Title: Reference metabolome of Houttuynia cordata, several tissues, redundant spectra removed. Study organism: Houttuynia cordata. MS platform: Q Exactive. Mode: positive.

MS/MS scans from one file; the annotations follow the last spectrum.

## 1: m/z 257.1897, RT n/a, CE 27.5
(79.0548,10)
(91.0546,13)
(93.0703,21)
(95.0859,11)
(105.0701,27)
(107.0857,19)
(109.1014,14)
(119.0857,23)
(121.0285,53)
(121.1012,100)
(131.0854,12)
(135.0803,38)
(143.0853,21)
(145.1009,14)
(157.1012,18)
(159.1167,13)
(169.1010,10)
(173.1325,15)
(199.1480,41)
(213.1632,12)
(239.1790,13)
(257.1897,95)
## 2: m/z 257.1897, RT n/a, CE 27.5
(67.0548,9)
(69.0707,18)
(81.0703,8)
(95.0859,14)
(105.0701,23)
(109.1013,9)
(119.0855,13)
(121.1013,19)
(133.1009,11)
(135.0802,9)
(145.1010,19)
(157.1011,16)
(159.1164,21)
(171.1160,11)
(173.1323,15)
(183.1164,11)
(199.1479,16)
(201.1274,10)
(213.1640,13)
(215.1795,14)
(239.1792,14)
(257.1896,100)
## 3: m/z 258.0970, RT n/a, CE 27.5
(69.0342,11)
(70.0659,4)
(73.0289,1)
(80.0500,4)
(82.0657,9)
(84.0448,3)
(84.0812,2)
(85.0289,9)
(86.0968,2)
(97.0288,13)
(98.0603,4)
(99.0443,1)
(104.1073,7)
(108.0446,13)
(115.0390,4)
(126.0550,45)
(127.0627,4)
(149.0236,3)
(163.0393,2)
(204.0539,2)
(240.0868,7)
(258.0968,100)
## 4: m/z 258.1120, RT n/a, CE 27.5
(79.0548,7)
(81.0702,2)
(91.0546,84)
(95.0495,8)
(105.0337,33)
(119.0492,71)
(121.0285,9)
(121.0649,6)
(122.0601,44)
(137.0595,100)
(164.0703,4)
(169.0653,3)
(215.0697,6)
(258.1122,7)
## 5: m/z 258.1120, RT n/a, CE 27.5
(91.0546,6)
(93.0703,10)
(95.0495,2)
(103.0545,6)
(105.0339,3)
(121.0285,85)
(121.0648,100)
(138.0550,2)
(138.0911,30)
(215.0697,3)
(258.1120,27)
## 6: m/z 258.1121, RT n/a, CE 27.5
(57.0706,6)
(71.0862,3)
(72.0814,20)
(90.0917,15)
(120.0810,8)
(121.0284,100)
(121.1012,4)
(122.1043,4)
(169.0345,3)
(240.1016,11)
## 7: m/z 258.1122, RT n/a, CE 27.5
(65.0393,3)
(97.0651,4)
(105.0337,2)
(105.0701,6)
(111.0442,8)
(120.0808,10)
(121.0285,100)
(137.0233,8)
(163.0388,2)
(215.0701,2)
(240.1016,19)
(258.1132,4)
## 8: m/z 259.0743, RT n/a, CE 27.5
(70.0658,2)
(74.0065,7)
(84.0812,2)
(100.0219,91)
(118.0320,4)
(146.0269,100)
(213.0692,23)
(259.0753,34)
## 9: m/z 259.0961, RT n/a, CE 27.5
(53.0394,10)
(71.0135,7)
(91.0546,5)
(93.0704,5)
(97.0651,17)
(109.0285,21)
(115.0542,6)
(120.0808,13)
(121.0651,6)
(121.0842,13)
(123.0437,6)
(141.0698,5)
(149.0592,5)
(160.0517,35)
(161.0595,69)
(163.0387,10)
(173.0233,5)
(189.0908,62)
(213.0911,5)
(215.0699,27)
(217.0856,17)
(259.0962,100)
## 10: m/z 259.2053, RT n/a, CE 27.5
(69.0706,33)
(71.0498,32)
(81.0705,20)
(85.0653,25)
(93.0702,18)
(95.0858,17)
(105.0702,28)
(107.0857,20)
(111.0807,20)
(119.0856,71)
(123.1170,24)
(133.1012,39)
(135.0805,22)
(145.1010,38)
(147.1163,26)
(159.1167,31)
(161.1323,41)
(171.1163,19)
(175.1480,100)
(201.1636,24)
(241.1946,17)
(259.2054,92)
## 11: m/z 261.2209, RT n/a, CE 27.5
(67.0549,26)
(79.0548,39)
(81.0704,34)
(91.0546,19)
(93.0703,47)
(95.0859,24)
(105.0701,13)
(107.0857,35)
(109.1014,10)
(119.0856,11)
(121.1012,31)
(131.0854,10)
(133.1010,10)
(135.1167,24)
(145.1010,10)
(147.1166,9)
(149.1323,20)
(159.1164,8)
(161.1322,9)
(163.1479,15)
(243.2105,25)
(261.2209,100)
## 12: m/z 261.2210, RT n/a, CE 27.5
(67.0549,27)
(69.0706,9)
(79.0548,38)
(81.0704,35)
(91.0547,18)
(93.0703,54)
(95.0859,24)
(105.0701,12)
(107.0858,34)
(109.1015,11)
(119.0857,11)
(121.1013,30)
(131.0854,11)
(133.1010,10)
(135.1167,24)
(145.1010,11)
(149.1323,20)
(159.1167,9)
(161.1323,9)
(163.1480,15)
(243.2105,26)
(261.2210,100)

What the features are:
1 (257.1897): Ion formula C18H25O+; adduct and structure open. Class: Prenol lipids.
Assigned peaks: 79.0548 C6H7+; 91.0546 C7H7+; 93.0703 C7H9+; 95.0859 C7H11+; 105.0701 C8H9+; 107.0857 C8H11+; 109.1014 C8H13+; 119.0857 C9H11+; 121.1012 C9H13+; 131.0854 C10H11+; 135.0803 C9H11O+; 143.0853 C11H11+; 145.1009 C11H13+; 157.1012 C12H13+; 159.1167 C12H15+; 169.1010 C13H13+; 173.1325 C13H17+; 199.1480 C15H19+; 213.1632 C16H21+; 239.1790 C18H23+; 257.1897 C18H25O+ (precursor)
2 (257.1897): Ion formula C18H25O+; adduct and structure open. Class: Prenol lipids.
Assigned peaks: 67.0548 C5H7+; 69.0707 C5H9+; 81.0703 C6H9+; 95.0859 C7H11+; 105.0701 C8H9+; 109.1013 C8H13+; 119.0855 C9H11+; 121.1013 C9H13+; 133.1009 C10H13+; 135.0802 C9H11O+; 145.1010 C11H13+; 157.1011 C12H13+; 159.1164 C12H15+; 173.1323 C13H17+; 183.1164 C14H15+; 199.1479 C15H19+; 201.1274 C14H17O+; 213.1640 C16H21+; 215.1795 C16H23+; 239.1792 C18H23+; 257.1896 C18H25O+ (precursor)
3 (258.0970): Ion formula C11H16NO6+; adduct and structure open.
Assigned peaks: 69.0342 C4H5O+; 70.0659 C4H8N+; 80.0500 C5H6N+; 82.0657 C5H8N+; 84.0448 C4H6NO+; 84.0812 C5H10N+; 85.0289 C4H5O2+; 86.0968 C5H12N+; 97.0288 C5H5O2+; 98.0603 C5H8NO+; 108.0446 C6H6NO+; 115.0390 C5H7O3+; 126.0550 C6H8NO2+; 149.0236 C8H5O3+; 163.0393 C9H7O3+; 240.0868 C11H14NO5+; 258.0968 C11H16NO6+ (precursor)
4 (258.1120): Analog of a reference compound (Oc1cc2c(cc1O)C(c1ccccc1)CNCC2); mass difference +1.9793, +O -CH2. 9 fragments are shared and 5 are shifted. That gives C15H15NO3 ([M+H]+). The scaffold is a hypothesis.
Assigned peaks: 79.0548 C6H7+; 81.0702 C6H9+; 91.0546 C7H7+; 95.0495 C6H7O+; 105.0337 C7H5O+; 119.0492 C8H7O+; 121.0285 C7H5O2+; 122.0601 C7H8NO+; 137.0595 C8H9O2+; 164.0703 C9H10NO2+; 258.1122 C15H16NO3+ (precursor)
5 (258.1120): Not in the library, but it fragments like n-trans-caffeoyltyramine (O=C(C=Cc1ccc(O)c(O)c1)NCCc1ccc(O)cc1) offset by -42.0106 = -C2H2O. (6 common, 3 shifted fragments) Likely C15H15NO3, observed as [M+H]+. The link is tentative.
Assigned peaks: 91.0546 C7H7+; 93.0703 C7H9+; 95.0495 C6H7O+; 103.0545 C8H7+; 121.0285 C7H5O2+; 121.0648 C8H9O+; 138.0550 C7H8NO2+; 138.0911 C8H12NO+; 258.1120 C15H16NO3+ (precursor)
6 (258.1121): Ion C15H16NO3+, likely [M+H]+ of C15H15NO3; structure open. Class: Benzene and substituted derivatives.
Chance of each structure for C15H15NO3 [M+H]+: 3-hydroxy-N-(2-hydroxy-2-phenylethyl)benzamide, O=C(NCC(O)c1ccccc1)c1cccc(O)c1 0.12; none of these 0.88
Assigned peaks: 57.0706 C4H9+; 72.0814 C4H10N+; 120.0810 C8H10N+; 121.0284 C7H5O2+; 240.1016 C15H14NO2+
7 (258.1122): Ion C15H16NO3+, likely [M+H]+ of C15H15NO3; structure open. Class: Benzene and substituted derivatives.
Chance of each structure for C15H15NO3 [M+H]+: 3-hydroxy-N-(2-hydroxy-2-phenylethyl)benzamide, O=C(NCC(O)c1ccccc1)c1cccc(O)c1 0.12; none of these 0.88
Assigned peaks: 97.0651 C6H9O+; 105.0701 C8H9+; 111.0442 C6H7O2+; 120.0808 C8H10N+; 121.0285 C7H5O2+; 137.0233 C7H5O3+; 240.1016 C15H14NO2+; 258.1132 C15H16NO3+ (precursor)
8 (259.0743): Ion formula C10H15N2O4S+; adduct and structure open. Class: Carboxylic acids and derivatives.
Assigned peaks: 74.0065 C2H4NS+; 100.0219 C4H6NS+; 146.0269 C5H8NO2S+; 213.0692 C9H13N2O2S+; 259.0753 C10H15N2O4S+ (precursor)
9 (259.0961): Formula only (level 4): ion C15H15O4+; adduct uncertain.
Assigned peaks: 53.0394 C4H5+; 71.0135 C3H3O2+; 91.0546 C7H7+; 93.0704 C7H9+; 97.0651 C6H9O+; 109.0285 C6H5O2+; 115.0542 C9H7+; 121.0651 C8H9O+; 123.0437 C7H7O2+; 141.0698 C11H9+; 149.0592 C9H9O2+; 160.0517 C10H8O2+•; 161.0595 C10H9O2+; 163.0387 C9H7O3+; 189.0908 C12H13O2+; 213.0911 C14H13O2+; 215.0699 C13H11O3+; 217.0856 C13H13O3+; 259.0962 C15H15O4+ (precursor)
10 (259.2053): Ion formula C18H27O+; adduct and structure open. Class: Prenol lipids.
Assigned peaks: 69.0706 C5H9+; 71.0498 C4H7O+; 81.0705 C6H9+; 85.0653 C5H9O+; 93.0702 C7H9+; 95.0858 C7H11+; 105.0702 C8H9+; 107.0857 C8H11+; 111.0807 C7H11O+; 119.0856 C9H11+; 123.1170 C9H15+; 133.1012 C10H13+; 135.0805 C9H11O+; 145.1010 C11H13+; 147.1163 C11H15+; 159.1167 C12H15+; 161.1323 C12H17+; 171.1163 C13H15+; 175.1480 C13H19+; 201.1636 C15H21+; 241.1946 C18H25+; 259.2054 C18H27O+ (precursor)
11 (261.2209): Ion formula C18H29O+; adduct and structure open.
Assigned peaks: 67.0549 C5H7+; 79.0548 C6H7+; 81.0704 C6H9+; 91.0546 C7H7+; 93.0703 C7H9+; 95.0859 C7H11+; 105.0701 C8H9+; 107.0857 C8H11+; 109.1014 C8H13+; 119.0856 C9H11+; 121.1012 C9H13+; 131.0854 C10H11+; 133.1010 C10H13+; 135.1167 C10H15+; 145.1010 C11H13+; 147.1166 C11H15+; 149.1323 C11H17+; 159.1164 C12H15+; 161.1322 C12H17+; 163.1479 C12H19+; 243.2105 C18H27+; 261.2209 C18H29O+ (precursor)
12 (261.2210): Ion formula C18H29O+; adduct and structure open.
Assigned peaks: 67.0549 C5H7+; 69.0706 C5H9+; 79.0548 C6H7+; 81.0704 C6H9+; 91.0547 C7H7+; 93.0703 C7H9+; 95.0859 C7H11+; 105.0701 C8H9+; 107.0858 C8H11+; 109.1015 C8H13+; 119.0857 C9H11+; 121.1013 C9H13+; 131.0854 C10H11+; 133.1010 C10H13+; 135.1167 C10H15+; 145.1010 C11H13+; 149.1323 C11H17+; 159.1167 C12H15+; 161.1323 C12H17+; 163.1480 C12H19+; 243.2105 C18H27+; 261.2210 C18H29O+ (precursor)
